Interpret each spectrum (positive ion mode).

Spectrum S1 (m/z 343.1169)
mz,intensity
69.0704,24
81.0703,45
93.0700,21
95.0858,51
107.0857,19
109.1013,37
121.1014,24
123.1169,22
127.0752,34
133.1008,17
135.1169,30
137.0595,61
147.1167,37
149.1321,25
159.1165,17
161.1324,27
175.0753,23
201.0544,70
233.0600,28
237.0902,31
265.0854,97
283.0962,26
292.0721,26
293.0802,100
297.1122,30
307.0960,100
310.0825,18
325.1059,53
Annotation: Fragment formulas: 307.0960 C19H15O4+, 293.0802 C18H13O4+. Composition C19H19O6+; not identified further. Observed at 10.6 min.

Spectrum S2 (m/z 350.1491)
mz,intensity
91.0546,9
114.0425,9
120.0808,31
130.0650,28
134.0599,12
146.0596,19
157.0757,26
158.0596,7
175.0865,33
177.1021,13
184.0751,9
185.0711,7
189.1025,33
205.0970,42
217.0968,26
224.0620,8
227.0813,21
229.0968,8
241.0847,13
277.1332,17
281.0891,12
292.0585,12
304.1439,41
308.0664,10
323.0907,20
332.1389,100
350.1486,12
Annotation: Likely formula C20H19N3O3 ([M+H]+, ion C20H20N3O3+). Observed at 10.6 min.
Structure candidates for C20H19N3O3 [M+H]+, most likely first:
O=C1NC(Cc2ccccc2)C(=O)N2C1CC1(O)c3ccccc3NC21: 50%
O=C1NC(Cc2cn(O)c3ccccc23)C(=O)NC1Cc1ccccc1: 6%
not listed: 44%

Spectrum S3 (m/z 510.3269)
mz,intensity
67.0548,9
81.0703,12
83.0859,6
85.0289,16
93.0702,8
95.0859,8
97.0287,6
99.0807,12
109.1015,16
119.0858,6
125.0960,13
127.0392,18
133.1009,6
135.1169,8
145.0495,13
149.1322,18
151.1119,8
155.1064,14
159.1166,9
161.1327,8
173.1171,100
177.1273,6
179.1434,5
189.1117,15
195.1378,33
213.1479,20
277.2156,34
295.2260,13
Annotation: Assigned ions: 277.2156 C18H29O2+, 213.1479 C12H21O3+, 195.1378 C12H19O2+, 173.1171 C9H17O3+, 149.1322 C11H17+, 127.0392 C6H7O3+. Likely formula C24H44O10 ([M+NH4]+, ion C24H48NO10+). Observed at 10.6 min.

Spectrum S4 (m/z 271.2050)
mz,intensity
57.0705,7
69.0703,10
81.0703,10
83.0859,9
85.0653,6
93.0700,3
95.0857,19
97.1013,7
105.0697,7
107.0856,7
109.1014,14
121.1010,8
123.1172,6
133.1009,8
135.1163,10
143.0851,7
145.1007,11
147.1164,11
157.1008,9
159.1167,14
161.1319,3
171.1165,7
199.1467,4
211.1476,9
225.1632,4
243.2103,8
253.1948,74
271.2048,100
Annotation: Composition C19H27O+; not identified further. Observed at 10.6 min.

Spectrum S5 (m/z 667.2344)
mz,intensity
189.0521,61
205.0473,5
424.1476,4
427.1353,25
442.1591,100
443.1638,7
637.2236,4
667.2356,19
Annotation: Main product ions: 637.2236 C32H38NaO12+, 427.1353 C21H24NaO8+, 205.0473 C9H10NaO4+, 189.0521 C9H10NaO3+. Likely formula C33H40O13 ([M+Na]+, ion C33H40NaO13+). Likely class: Furanoid lignans. Observed at 10.6 min.
Structure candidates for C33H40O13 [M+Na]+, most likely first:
COc1cc(C2OCC3C(c4cc(OC)c(OC(CO)C(O)c5ccc(OC)c(O)c5OC)c(OC)c4)OCC23)cc(OC)c1O: 6%
COc1cc(C(O)C(CO)Oc2c(OC)cc(C3OCC4C(c5cc(OC)c(O)c(OC)c5)OCC34)cc2OC)cc(OC)c1O: 5%
COc1cc(CC2COC(c3cc(OC)c(OC(CO)C(=O)c4cc(OC)c(O)c(OC)c4)c(OC)c3)C2CO)cc(OC)c1O (in silico): 3%
not listed: 86%

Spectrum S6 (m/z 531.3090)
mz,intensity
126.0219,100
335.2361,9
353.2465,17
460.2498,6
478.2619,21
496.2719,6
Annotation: Likely formula C26H43NO7S ([M+NH4]+, ion C26H47N2O7S+). Likely class: Steroids and steroid derivatives. Observed at 10.6 min.
Structure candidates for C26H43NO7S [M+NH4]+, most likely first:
CC(CCC(=O)NCCS(=O)(=O)O)C1CCC2C3C(=O)C(O)C4CC(O)CCC4(C)C3CCC12C (in silico): 14%
7-oxo-taurodeoxycholate, CC(CCC(=O)NCCS(=O)(=O)O)C1CCC2C3C(=O)CC4CC(O)CCC4(C)C3CC(O)C12C: 14%
not listed: 72%

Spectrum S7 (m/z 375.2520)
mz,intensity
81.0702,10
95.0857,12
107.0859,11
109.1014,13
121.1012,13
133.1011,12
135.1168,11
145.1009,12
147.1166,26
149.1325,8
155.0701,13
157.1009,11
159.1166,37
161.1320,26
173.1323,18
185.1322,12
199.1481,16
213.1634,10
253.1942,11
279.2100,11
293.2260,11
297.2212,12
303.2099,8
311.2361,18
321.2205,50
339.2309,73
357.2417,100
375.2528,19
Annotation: C23H34O4, [M+H]+: Digitoxigenin or an isomer (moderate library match). C1(C2=CC(=O)OC2)CCC2(O)C3CCC4CC(O)CCC4(C)C3CCC12C. Belongs to Steroids and steroid derivatives. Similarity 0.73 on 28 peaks. Observed at 10.6 min.

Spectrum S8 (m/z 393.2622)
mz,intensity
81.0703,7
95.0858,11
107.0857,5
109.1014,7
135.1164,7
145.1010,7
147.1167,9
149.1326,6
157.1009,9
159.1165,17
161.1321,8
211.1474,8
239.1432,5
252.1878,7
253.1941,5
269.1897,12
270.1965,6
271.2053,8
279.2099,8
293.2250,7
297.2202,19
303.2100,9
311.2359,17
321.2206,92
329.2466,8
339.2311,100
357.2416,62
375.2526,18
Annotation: Level 3: related to the [M+H]+ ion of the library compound, CC(CCC(=O)O)C1CCC2C3C(=O)C(O)C4CC(O)CCC4(C)C3CCC12C, with -CH2 (-14.0157 Da). Ion C23H37O5+, neutral C23H36O5. Reads as one CH2 fewer (demethylated form or lower homolog). The formula is firmer than the structure. Observed at 10.6 min.

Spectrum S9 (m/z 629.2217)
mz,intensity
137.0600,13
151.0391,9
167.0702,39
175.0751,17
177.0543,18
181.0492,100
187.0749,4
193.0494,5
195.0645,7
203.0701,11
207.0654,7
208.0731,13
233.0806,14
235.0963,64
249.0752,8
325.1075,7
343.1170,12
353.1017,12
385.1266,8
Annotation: Likely formula C32H36O13 ([M+H]+, ion C32H37O13+). Likely class: Furanoid lignans. Observed at 10.7 min.

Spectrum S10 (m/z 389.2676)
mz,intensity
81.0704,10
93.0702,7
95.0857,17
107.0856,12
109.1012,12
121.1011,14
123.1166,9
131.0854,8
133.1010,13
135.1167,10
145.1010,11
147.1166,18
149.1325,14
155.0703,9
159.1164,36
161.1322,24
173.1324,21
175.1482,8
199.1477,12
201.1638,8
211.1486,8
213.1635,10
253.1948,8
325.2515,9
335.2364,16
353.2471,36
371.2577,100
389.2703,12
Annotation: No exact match. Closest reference: Muricholic acid, CC(CCC(=O)O)C1CCC2C3C(O)C(O)C4CC(O)CCC4(C)C3CCC12C ([M+H-2H2O]+ 373.2737), shifted by +15.9949 (+O). That gives C24H37O4+. Reads as an extra oxygen (hydroxylated or oxidized form). Treat the relationship as a lead only. Observed at 10.7 min.

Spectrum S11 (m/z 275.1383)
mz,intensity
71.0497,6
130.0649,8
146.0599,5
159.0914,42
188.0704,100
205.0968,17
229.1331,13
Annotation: Assigned ions: 205.0968 C11H13N2O2+, 188.0704 C11H10NO2+, 159.0914 C10H11N2+. Likely formula C15H18N2O3 ([M+H]+, ion C15H19N2O3+). Likely class: Carboxylic acids and derivatives. Observed at 10.7 min.
Structure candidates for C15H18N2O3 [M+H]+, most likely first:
3-(1H-indol-3-yl)-2-(2-methylpropanamido)propanoic acid, CC(C)C(=O)NC(Cc1c[nH]c2ccccc12)C(=O)O: 7%
C4:0 N-Acyl Tryptophan, CCCC(=O)NC(Cc1c[nH]c2ccccc12)C(=O)O (in silico): 5%
not listed: 88%

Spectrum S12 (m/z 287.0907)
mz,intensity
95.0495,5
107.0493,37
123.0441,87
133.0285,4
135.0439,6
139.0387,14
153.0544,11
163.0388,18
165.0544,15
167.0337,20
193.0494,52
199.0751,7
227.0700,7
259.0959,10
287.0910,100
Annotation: Fragments: 193.0494 C10H9O4+, 123.0441 C7H7O2+. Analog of Dihydrodaidzein (O=C1c2ccc(O)cc2OCC1c1ccc(O)cc1); mass difference +30.0106, +CH2O. That gives C16H14O5 ([M+H]+). Treat the relationship as a lead only. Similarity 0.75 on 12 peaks. Observed at 10.7 min.

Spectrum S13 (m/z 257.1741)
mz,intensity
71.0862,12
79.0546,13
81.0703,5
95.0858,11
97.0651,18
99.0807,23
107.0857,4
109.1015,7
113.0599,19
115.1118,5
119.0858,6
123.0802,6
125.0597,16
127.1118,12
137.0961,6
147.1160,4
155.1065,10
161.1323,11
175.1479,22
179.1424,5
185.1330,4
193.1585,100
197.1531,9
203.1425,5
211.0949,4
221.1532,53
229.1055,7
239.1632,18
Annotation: Fragment formulas: 221.1532 C14H21O2+, 193.1585 C13H21O+. Composition C14H25O4+; not identified further. Observed at 10.7 min.

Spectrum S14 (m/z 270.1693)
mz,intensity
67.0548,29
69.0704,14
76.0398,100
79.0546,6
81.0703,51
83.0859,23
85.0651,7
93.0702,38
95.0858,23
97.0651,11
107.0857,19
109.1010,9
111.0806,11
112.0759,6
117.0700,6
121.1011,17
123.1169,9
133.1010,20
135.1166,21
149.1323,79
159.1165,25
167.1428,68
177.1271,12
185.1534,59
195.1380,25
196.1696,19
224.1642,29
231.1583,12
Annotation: Composition C14H24NO4+; not identified further. Likely class: Carboxylic acids and derivatives. Observed at 10.7 min.

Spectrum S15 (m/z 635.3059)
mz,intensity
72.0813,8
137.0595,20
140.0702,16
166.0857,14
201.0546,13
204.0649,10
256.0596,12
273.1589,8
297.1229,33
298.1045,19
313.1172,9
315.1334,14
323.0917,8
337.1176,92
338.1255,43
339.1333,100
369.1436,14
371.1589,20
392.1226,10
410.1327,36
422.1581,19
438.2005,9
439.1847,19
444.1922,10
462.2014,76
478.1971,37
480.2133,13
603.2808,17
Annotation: Likely formula C34H42N4O8 ([M+H]+, ion C34H43N4O8+). Likely class: Tetrapyrroles and derivatives. Observed at 10.7 min.
Structure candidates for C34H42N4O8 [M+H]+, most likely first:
CCC1=C(C)C(Cc2[nH]c(C3c4[nH]c(CC5NC(=O)C(C)=C5CCO)c(C)c4C(=O)C3C(=O)OC)c(CCC(=O)O)c2C)NC1=O (in silico): 21%
not listed: 79%

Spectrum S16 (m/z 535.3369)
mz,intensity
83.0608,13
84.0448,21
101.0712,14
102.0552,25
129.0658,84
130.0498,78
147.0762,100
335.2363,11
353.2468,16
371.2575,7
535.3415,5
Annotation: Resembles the [M+H]+ spectrum of Gln-aMCA (CC(CCC(=O)NC(CCC(N)=O)C(=O)O)C1CCC2C3C(O)C(O)C4CC(O)CCC4(C)C3CCC12C, m/z 537.3534); the precursor differs by -H2. Formula C29H46N2O7, [M+H]+. Most simply two fewer hydrogens (one more ring or double bond), position undetermined. Treat the relationship as a lead only. Observed at 10.7 min.

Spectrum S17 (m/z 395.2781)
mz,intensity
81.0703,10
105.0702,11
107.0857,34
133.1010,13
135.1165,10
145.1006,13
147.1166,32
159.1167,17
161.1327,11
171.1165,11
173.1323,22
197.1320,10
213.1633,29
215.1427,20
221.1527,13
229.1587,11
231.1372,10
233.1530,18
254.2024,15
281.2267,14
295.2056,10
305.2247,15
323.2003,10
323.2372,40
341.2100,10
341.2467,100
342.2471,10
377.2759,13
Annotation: Composition C23H39O5+; not identified further. Likely class: Steroids and steroid derivatives. Observed at 10.8 min.

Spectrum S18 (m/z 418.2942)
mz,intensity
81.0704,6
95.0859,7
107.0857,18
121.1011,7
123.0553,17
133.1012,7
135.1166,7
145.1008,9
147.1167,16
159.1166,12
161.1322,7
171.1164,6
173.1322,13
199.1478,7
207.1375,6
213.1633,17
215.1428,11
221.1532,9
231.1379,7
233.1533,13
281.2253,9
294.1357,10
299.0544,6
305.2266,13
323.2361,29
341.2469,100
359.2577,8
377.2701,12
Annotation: Composition C25H40NO4+; not identified further. Likely class: Steroids and steroid derivatives. Observed at 10.8 min.

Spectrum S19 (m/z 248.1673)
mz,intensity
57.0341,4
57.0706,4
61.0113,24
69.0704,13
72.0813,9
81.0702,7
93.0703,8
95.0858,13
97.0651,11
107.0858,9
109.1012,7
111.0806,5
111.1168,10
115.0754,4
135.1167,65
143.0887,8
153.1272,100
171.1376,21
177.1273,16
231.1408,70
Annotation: Assigned ions: 231.1408 C12H23O2S+, 153.1272 C10H17O+, 135.1167 C10H15+, 61.0113 C2H5S+. Composition C12H26NO2S+; not identified further. Observed at 10.8 min.

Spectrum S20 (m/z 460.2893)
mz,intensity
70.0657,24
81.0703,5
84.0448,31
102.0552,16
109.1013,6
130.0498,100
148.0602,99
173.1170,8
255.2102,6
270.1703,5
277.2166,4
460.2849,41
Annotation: Likely formula C23H41NO8 ([M+H]+, ion C23H42NO8+). Likely class: Carboxylic acids and derivatives. Observed at 10.8 min.

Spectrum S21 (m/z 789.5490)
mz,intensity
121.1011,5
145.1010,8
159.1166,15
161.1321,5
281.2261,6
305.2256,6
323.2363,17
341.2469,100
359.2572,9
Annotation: Peaks explained: 359.2572 C23H35O3+, 341.2469 C23H33O2+, 323.2363 C23H31O+, 281.2261 C21H29+, 159.1166 C12H15+, 145.1010 C11H13+. Composition C46H77O10+; not identified further. Likely class: Steroids and steroid derivatives. Observed at 10.8 min.
Structure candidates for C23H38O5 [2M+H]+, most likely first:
Norcholic acid, CC(CC(=O)O)C1CCC2C3C(O)CC4CC(O)CCC4(C)C3CC(O)C12C: 30%
Noravicholic acid, CC(CC(=O)O)C1C(O)CC2C3C(O)CC4CC(O)CCC4(C)C3CCC21C: 16%
not listed: 54%

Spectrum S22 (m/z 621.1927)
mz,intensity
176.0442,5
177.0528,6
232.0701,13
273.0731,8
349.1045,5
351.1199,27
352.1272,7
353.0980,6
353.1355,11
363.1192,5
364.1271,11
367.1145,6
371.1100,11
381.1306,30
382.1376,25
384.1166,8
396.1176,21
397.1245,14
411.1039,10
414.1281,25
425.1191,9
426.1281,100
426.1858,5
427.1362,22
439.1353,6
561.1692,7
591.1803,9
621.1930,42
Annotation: Main product ions: 427.1362 C21H24NaO8+, 381.1306 C20H22NaO6+, 353.1355 C19H22NaO5+, 351.1199 C19H20NaO5+. Likely formula C31H34O12 ([M+Na]+, ion C31H34NaO12+). Observed at 10.8 min.

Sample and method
Organism: Mus musculus
Sample metadata: treatment: high-fat diet
Title: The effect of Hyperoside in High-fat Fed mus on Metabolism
Keywords: hyperin, intestinal flora, transcriptomics, metabolomics
